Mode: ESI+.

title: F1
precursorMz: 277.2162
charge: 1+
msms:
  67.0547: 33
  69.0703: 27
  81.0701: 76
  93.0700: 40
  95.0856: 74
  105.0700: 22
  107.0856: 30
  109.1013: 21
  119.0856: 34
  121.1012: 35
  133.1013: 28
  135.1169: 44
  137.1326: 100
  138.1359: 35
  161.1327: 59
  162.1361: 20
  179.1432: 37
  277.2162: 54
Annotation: Fragment formulas: 161.1327 C12H17+, 137.1326 C10H17+, 135.1169 C10H15+, 95.0856 C7H11+, 93.0700 C7H9+, 81.0701 C6H9+. The ion is C18H29O2+. (p = 1.00). tR 3.9 min.

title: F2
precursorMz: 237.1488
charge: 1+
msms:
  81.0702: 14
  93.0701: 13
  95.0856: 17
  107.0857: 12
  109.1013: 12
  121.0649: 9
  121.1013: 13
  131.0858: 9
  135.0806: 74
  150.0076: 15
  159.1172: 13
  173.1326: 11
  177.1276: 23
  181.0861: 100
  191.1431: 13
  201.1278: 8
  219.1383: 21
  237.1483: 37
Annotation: The ion is C14H21O3+. (p = 0.99). tR 4.1 min.

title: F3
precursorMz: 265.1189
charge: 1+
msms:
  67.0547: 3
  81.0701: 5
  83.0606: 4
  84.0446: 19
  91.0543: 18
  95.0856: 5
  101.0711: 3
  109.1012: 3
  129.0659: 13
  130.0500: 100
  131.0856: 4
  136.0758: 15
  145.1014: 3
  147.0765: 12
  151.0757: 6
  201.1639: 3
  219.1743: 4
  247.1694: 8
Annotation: Peaks explained: 136.0758 C8H10NO+, 130.0500 C5H8NO3+, 91.0543 C7H7+, 84.0446 C4H6NO+. Formula C13H16N2O4, ion [M+H]+. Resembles Phenylacetylglutamine (OC(=O)C(CCC(N)=O)NC(=O)Cc1ccccc1) but not peak for peak; possibly an isomer. Class: Carboxylic acids and derivatives. tR 4.1 min.

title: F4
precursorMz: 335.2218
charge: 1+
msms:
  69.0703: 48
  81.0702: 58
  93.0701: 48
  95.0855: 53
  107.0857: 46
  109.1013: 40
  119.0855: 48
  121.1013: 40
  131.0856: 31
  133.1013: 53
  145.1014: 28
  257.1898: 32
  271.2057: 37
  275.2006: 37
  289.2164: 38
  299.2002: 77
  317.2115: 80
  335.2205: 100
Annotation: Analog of Alfaxalone (CC(=O)C1CCC2C3CCC4CC(O)CCC4(C)C3C(=O)CC12C); mass difference +1.9793, +O -CH2. (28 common, 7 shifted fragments) Formula C20H30O4, [M+H]+. The link is tentative. tR 4.4 min.

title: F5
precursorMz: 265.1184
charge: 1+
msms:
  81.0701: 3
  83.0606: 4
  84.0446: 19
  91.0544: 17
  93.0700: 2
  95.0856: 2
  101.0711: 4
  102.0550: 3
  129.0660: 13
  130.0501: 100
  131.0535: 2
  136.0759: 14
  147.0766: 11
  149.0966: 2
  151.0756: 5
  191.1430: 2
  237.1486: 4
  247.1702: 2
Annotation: Neutral formula C13H16N2O4 ([M+H]+); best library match Phenylacetylglutamine, SMILES NC(=O)CCC(NC(=O)Cc1ccccc1)C(=O)O. tR 4.4 min.

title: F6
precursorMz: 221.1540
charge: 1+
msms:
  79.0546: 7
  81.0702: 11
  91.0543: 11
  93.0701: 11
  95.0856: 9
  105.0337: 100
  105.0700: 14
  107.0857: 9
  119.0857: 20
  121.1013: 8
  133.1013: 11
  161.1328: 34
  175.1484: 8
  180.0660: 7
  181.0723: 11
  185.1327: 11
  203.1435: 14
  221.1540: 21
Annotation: The ion is C14H21O2+. (p = 1.00). tR 4.1 min.

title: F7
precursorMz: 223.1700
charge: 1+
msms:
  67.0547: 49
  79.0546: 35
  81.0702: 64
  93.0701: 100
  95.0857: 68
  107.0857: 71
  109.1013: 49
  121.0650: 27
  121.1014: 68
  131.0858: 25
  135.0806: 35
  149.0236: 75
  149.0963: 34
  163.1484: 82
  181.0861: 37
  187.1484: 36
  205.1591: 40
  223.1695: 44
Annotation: Fragments: 163.1484 C12H19+, 121.1014 C9H13+, 107.0857 C8H11+, 95.0857 C7H11+, 93.0701 C7H9+, 81.0702 C6H9+. The ion is C14H23O2+. (p = 1.00). tR 3.9 min.

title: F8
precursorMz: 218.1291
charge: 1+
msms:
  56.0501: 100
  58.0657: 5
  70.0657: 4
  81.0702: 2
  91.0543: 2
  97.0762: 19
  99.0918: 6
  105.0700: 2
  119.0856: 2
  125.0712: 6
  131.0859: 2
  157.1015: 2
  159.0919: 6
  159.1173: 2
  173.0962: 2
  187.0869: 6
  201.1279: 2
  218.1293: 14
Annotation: Fragments: 159.0919 C10H11N2+, 97.0762 C5H9N2+, 70.0657 C4H8N+, 58.0657 C3H8N+, 56.0501 C3H6N+. Tentative: Noramidopyrine (C12H15N3O, [M+H]+), CNc1c(C)n(C)n(-c2ccccc2)c1=O, or a close isomer. tR 4.4 min.

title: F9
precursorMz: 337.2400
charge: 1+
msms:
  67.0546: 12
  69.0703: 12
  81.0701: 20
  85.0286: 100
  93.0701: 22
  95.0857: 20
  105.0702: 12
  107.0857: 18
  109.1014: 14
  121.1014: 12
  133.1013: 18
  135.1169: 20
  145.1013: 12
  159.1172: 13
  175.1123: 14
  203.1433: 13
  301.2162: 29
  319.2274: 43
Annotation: Fragment formulas: 319.2274 C20H31O3+, 301.2162 C20H29O2+, 85.0286 C4H5O2+. The ion is C20H33O4+. (p = 1.00). tR 4.0 min.
Ranked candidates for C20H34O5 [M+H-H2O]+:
- alprostadil, CCCCCC(O)C=CC1C(O)CC(=O)C1CCCCCCC(=O)O, p=22%
- 6-beta-Prostaglandin I1, CCCCCC(O)C=CC1C(O)CC2OC(CCCCC(=O)O)CC21, p=4%
- not listed, p=74%

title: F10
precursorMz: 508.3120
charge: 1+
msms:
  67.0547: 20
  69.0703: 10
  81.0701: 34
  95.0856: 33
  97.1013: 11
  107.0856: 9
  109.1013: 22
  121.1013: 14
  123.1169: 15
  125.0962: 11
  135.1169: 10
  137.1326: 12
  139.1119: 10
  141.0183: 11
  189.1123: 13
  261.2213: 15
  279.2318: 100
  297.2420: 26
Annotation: Ion C24H46NO10+, likely [M+NH4]+ of C24H42O10; structure open. Likely class: Fatty Acyls. (p = 0.97). tR 4.1 min.
Ranked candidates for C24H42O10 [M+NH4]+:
- 12-Hydroxy-13-O-glucuronoside-octadec-9Z-enoate, CCCCCC(O)C(CC=CCCCCCCCC(=O)O)OC1OC(C(=O)O)C(O)C(O)C1O, p=11%
- 12-O-Glucuronoside-13-hydroxyoctadec-9Z-enoate, CCCCCC(OC1OC(C(=O)O)C(O)C(O)C1O)C(O)CC=CCCCCCCCC(=O)O, p=11%
- 9-Hydroxy-10-O-glucuronoside-12Z-octadecenoate, CCCCCC=CCC(OC1OC(C(=O)O)C(O)C(O)C1O)C(O)CCCCCCCC(=O)O, p=6%
- 10-Hydroxy-octadec-12Z-enoate-9-glucuronide, CCCCCC=CCC(O)C(CCCCCCCC(=O)O)OC1OC(C(=O)O)C(O)C(O)C1O, p=4%
- not listed, p=68%

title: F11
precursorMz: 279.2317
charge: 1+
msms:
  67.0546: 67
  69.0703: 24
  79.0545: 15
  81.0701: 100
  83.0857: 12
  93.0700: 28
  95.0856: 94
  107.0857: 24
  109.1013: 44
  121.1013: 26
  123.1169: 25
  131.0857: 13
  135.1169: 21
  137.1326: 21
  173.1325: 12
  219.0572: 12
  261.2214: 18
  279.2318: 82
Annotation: The ion is C18H31O2+. Likely class: Fatty Acyls. (p = 1.00). tR 4.1 min.

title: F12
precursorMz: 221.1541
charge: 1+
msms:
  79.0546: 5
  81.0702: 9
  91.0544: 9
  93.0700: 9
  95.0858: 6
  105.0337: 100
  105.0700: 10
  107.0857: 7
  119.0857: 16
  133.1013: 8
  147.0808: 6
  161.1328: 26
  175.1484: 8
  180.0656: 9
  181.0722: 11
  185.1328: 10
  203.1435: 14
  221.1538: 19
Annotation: The ion is C14H21O2+. (p = 1.00). tR 4.3 min.

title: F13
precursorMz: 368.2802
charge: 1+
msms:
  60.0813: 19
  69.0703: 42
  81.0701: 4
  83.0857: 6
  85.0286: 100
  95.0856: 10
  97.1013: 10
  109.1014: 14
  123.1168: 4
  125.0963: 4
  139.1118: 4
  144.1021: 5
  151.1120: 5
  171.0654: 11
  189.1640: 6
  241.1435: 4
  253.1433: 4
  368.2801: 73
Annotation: Fragments are those of a acylcarnitine. Mass fits CAR 14:2, C21H37NO4, as [M+H]+. tR 4.5 min.

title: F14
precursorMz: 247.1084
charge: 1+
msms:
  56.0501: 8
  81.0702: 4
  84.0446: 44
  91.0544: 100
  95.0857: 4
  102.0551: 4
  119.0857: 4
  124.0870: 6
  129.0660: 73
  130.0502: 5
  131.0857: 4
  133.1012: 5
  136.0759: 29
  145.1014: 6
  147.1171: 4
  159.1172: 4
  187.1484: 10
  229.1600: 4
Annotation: Peaks explained: 136.0759 C8H10NO+, 129.0660 C5H9N2O2+, 91.0544 C7H7+, 84.0446 C4H6NO+, 56.0501 C3H6N+. Tentative: Antineoplaston A10 (C13H14N2O3, [M+H]+), O=C1CCC(NC(=O)Cc2ccccc2)C(=O)N1, or a close isomer. tR 4.0 min.

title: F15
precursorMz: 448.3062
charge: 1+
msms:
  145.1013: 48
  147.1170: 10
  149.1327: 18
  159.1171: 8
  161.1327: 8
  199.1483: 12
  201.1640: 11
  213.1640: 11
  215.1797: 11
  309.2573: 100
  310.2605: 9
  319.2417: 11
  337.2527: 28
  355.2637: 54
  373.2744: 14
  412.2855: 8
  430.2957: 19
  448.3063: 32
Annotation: Fragment formulas: 355.2637 C24H35O2+, 337.2527 C24H33O+, 309.2573 C23H33+, 145.1013 C11H13+. The ion is C26H42NO5+. Likely class: Steroids and steroid derivatives. (p = 1.00). tR 4.1 min.

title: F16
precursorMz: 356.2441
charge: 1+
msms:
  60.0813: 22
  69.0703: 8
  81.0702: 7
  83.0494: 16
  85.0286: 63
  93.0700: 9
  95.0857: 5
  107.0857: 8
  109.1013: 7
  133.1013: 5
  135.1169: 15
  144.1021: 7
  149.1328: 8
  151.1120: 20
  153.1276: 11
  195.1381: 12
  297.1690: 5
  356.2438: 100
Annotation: Lipid: CAR 12:2;O (C19H33NO5, [M+H]+). tR 4.0 min.

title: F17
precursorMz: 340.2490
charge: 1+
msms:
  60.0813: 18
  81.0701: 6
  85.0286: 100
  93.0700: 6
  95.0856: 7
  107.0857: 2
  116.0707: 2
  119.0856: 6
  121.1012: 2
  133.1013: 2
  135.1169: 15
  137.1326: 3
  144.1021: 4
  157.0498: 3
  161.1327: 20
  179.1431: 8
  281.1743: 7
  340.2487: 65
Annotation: Lipid: CAR 12:2 (C19H33NO4, [M+H]+). tR 4.1 min.

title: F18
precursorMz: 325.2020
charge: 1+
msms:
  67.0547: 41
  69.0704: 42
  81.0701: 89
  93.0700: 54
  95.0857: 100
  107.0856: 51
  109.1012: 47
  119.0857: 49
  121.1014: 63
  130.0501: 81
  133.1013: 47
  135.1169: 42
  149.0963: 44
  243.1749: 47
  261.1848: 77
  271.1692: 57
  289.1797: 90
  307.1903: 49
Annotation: The ion is C18H29O5+. (p = 0.99). tR 4.2 min.

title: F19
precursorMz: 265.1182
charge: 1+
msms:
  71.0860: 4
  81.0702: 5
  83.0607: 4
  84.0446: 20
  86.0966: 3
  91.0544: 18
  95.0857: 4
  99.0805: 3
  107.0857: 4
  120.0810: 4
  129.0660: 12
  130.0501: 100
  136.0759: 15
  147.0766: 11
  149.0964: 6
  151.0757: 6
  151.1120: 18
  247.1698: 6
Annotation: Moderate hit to Phenylacetylglutamine, NC(=O)CCC(NC(=O)Cc1ccccc1)C(=O)O; C13H16N2O4 as [M+H]+. The formula is firmer than the structure. (Organic acids and derivatives / Carboxylic acids and derivatives). tR 3.9 min.

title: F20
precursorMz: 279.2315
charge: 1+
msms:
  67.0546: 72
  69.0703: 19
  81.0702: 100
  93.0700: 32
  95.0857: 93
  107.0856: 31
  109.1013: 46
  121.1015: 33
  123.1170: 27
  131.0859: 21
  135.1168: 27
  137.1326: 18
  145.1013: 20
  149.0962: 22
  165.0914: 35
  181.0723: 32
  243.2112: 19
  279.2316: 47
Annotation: Assigned ions: 165.0914 C10H13O2+, 121.1015 C9H13+, 109.1013 C8H13+, 95.0857 C7H11+, 81.0702 C6H9+, 67.0546 C5H7+. The ion is C18H31O2+. Likely class: Fatty Acyls. (p = 1.00). tR 4.5 min.

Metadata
Sample origin: Homo sapiens
Instrument: Q Exactive
Preparation in this study: Dry swabs extracted with ethanol-water (9:1) or methanol for urine, with sulfa drug internal standards; reverse-phase C18 LC-MS, positive electrospray, Q Exactive.
Material: urine
Clinical group: healthy
Extract: methanol
Method: C18 positive ESI, Q Exactive
Title: Amerindians UrbanizationGradient
